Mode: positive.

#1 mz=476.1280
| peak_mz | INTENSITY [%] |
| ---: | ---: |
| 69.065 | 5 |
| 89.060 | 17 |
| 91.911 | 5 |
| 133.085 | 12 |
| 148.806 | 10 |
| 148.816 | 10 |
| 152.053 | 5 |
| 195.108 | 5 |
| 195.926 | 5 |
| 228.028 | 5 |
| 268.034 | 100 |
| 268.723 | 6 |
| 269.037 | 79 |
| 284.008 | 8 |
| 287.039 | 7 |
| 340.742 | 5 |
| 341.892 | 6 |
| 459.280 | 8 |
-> Unknown. Elutes at 0.7 min.

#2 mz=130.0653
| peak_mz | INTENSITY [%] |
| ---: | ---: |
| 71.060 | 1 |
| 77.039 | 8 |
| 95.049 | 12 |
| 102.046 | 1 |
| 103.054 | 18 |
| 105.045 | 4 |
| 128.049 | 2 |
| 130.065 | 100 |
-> Level 2: Quinoline | C9H7N | [M+H]+ | c1cnc2ccccc2c1 Alternative with the same formula: Isoquinoline (c1ccc2cnccc2c1). Elutes at 0.6 min.
Fragment ions: 77.039 C6H5+ (C3H3N lost) | 103.054 C8H7+ (HCN lost) | 130.065 precursor

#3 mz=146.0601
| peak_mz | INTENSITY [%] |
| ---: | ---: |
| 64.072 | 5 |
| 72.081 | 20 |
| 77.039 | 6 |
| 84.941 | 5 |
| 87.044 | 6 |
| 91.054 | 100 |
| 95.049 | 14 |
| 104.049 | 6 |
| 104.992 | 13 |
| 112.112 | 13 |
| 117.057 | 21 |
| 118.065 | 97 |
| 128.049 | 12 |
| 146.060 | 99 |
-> The ion is C9H8NO+. Elutes at 0.6 min.
Fragment ions: 77.039 C6H5+ (C3H3NO lost) | 91.054 C7H7+ (C2HNO lost) | 104.049 C7H6N+ (C2H2O lost) | 117.057 C8H7N+• | 118.065 C8H8N+ (CO lost) | 128.049 C9H6N+ (H2O lost) | 146.060 precursor

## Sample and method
MS platform: Thermo Fusion
Sample metadata: method: positive ion mode; material: metabolite standards; run type: standard
Data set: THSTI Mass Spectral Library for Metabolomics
